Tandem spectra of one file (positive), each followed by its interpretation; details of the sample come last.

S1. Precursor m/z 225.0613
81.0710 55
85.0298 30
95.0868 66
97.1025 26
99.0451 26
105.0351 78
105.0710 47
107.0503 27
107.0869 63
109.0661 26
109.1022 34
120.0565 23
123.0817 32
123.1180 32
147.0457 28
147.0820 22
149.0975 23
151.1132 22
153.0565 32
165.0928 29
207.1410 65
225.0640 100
Unknown. Elutes at 0.5 min.

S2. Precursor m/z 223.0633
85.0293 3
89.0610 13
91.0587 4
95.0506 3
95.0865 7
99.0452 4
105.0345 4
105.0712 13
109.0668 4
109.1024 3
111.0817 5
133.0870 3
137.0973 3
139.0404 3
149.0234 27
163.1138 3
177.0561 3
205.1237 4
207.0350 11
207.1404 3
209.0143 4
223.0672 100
No confident match or formula. Elutes at 0.3 min.

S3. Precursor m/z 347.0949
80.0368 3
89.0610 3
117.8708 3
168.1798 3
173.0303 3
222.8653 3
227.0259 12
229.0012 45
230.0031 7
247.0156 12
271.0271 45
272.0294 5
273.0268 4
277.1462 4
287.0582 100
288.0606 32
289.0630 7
No confident match or formula. Elutes at 0.3 min.

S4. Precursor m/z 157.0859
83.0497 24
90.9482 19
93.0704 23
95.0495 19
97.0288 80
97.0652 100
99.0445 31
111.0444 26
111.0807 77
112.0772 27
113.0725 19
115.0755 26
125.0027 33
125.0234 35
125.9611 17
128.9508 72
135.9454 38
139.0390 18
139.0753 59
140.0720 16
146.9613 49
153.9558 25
C8H13O3+; most likely C8H12O3 as [M+H]+. No structure assigned. Elutes at 0.5 min.
Peak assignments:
139.0753 C8H11O2+ loss of H2O
115.0755 C6H11O2+ loss of C2H2O
111.0807 C7H11O+ loss of CH2O2
111.0444 C6H7O2+ loss of C2H6O
99.0445 C5H7O2+ loss of C3H6O
97.0652 C6H9O+ loss of C2H4O2
97.0288 C5H5O2+ loss of C3H8O
95.0495 C6H7O+ loss of C2H6O2
93.0704 C7H9+ loss of CH2O2 + H2O
83.0497 C5H7O+ loss of C3H6O2

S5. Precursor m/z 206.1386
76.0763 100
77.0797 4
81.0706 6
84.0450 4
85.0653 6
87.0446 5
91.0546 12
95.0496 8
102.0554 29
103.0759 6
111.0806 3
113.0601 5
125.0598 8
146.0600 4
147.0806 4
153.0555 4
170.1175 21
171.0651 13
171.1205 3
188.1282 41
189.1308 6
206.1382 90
Tentative: Dexpanthenol (C9H19NO4, [M+H]+), CC(C)(CO)C(O)C(=O)NCCCO, or a close isomer. Compound class: Fatty Acyls. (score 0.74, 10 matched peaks). Elutes at 0.7 min.
Peak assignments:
206.1382 C9H20NO4+ (precursor)
188.1282 C9H18NO3+ loss of H2O
170.1175 C9H16NO2+ loss of 2 H2O
113.0601 C6H9O2+ loss of C3H11NO2
103.0759 C5H11O2+ loss of C4H9NO2
102.0554 C4H8NO2+ loss of C5H12O2
95.0496 C6H7O+ loss of C3H13NO3
85.0653 C5H9O+ loss of C4H11NO3
84.0450 C4H6NO+ loss of C5H14O3
76.0763 C3H10NO+ loss of C6H10O3

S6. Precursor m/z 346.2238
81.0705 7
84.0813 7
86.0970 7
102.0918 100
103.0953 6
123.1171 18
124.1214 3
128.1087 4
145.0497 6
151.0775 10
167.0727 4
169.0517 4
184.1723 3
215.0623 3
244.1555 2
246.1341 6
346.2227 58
C17H32NO6+; most likely C17H31NO6 as [M+H]+. No structure assigned. Elutes at 0.7 min.
Peak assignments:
346.2227 C17H32NO6+ (precursor)
246.1341 C11H20NO5+ loss of C6H12O
145.0497 C6H9O4+
123.1171 C9H15+
102.0918 C5H12NO+
86.0970 C5H12N+
84.0813 C5H10N+
81.0705 C6H9+
Possible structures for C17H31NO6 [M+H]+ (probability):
CC1(C)CC(OC(=O)CCC(=O)OCCO)CC(C)(C)N1CCO (in silico), p=0.16
CC1(C)CC(OCCOC(=O)CCC(=O)O)CC(C)(C)N1CCO (in silico), p=0.05
something else, p=0.79

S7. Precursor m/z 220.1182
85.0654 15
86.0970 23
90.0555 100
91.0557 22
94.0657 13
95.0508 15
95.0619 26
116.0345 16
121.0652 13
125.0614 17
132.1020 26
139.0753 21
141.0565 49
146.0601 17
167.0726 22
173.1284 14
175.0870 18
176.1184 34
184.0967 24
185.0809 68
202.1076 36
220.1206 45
Ion formula C9H18NO5+; adduct and structure open. Elutes at 0.6 min.
Peak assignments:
220.1206 C9H18NO5+ (precursor)
202.1076 C9H16NO4+ loss of H2O
185.0809 C9H13O4+ loss of H2O + NH3
184.0967 C9H14NO3+ loss of 2 H2O
139.0753 C8H11O2+ loss of CH7NO3
132.1020 C6H14NO2+ loss of C3H4O3
121.0652 C8H9O+ loss of CH9NO4
116.0345 C4H6NO3+ loss of C5H12O2
94.0657 C6H8N+ loss of C3H10O5
90.0555 C3H8NO2+ loss of C6H10O3
86.0970 C5H12N+ loss of C4H6O5
85.0654 C5H9O+ loss of C4H9NO4
Possible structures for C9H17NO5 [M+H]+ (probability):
pantothenic acid, CC(C)(CO)C(O)C(=O)NCCC(=O)O, p=0.27
something else, p=0.73

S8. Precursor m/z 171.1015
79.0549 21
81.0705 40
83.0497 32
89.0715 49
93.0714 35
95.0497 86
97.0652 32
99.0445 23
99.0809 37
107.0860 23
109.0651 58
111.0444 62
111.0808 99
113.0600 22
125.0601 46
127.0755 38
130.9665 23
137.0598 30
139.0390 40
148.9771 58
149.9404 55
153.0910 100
Ion formula C9H15O3+; adduct and structure open. Elutes at 0.7 min.
Peak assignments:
153.0910 C9H13O2+ loss of H2O
137.0598 C8H9O2+ loss of CH6O
127.0755 C7H11O2+ loss of C2H4O
125.0601 C7H9O2+ loss of C2H6O
113.0600 C6H9O2+ loss of C3H6O
111.0808 C7H11O+ loss of C2H4O2
111.0444 C6H7O2+ loss of C3H8O
109.0651 C7H9O+ loss of C2H6O2
107.0860 C8H11+ loss of CH2O2 + H2O
99.0809 C6H11O+ loss of C3H4O2
99.0445 C5H7O2+ loss of C4H8O
97.0652 C6H9O+ loss of C3H6O2
95.0497 C6H7O+ loss of C3H8O2
83.0497 C5H7O+ loss of C4H8O2
81.0705 C6H9+ loss of C3H6O3
79.0549 C6H7+ loss of C3H8O3

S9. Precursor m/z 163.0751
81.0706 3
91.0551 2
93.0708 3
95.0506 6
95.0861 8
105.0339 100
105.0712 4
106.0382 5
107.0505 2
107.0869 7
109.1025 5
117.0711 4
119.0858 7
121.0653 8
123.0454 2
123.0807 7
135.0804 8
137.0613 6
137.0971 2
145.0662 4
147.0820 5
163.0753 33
Ion formula C10H11O2+; adduct and structure open. Elutes at 0.3 min.
Peak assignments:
163.0753 C10H11O2+ (precursor)
135.0804 C9H11O+ loss of CO
121.0653 C8H9O+ loss of C2H2O
119.0858 C9H11+ loss of CO2
105.0339 C7H5O+ loss of C3H6O
Possible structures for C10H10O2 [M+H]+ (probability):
Allyl benzoate, C=CCOC(=O)c1ccccc1, p=0.38
Benzoylacetone, CC(=O)CC(=O)c1ccccc1, p=0.10
cyclopropyl benzoate, O=C(OC1CC1)c1ccccc1, p=0.06
something else, p=0.46

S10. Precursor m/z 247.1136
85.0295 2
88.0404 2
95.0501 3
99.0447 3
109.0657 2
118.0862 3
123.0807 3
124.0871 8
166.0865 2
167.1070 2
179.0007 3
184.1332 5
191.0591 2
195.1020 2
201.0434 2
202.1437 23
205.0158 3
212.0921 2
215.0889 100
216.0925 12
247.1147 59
No confident match or formula. Elutes at 0.6 min.

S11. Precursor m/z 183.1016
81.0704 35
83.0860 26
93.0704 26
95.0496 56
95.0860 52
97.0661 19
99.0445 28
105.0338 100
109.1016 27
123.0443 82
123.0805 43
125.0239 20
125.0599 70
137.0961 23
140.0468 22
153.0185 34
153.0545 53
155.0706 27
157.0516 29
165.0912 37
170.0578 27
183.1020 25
C10H15O3+; most likely C10H14O3 as [M+H]+. No structure assigned. Elutes at 0.2 min.
Peak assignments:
183.1020 C10H15O3+ (precursor)
165.0912 C10H13O2+ loss of H2O
155.0706 C8H11O3+ loss of C2H4
153.0545 C8H9O3+ loss of C2H6
140.0468 C7H8O3+•
137.0961 C9H13O+ loss of CH2O2
125.0599 C7H9O2+ loss of C3H6O
125.0239 C6H5O3+ loss of C4H10
123.0805 C8H11O+ loss of C2H4O2
123.0443 C7H7O2+ loss of C3H8O
109.1016 C8H13+ loss of C2H2O3
105.0338 C7H5O+ loss of C3H10O2
99.0445 C5H7O2+ loss of C5H8O
95.0860 C7H11+ loss of C3H4O3
95.0496 C6H7O+ loss of C4H8O2
93.0704 C7H9+ loss of C3H6O3
83.0860 C6H11+ loss of C4H4O3
81.0704 C6H9+ loss of C4H6O3

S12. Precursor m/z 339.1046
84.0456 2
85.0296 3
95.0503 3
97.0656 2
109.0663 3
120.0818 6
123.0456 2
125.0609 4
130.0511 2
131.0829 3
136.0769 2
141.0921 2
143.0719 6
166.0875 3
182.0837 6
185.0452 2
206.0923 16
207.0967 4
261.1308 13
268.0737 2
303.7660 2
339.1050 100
No annotation. Elutes at 0.6 min.

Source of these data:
Source given for the study: environmental samples
MS platform: Q-Exactive
Preparation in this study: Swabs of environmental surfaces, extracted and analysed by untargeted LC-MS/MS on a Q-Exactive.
Material: environmental swab
Setting: human habitat
Project: MS Human Habitat Group 2
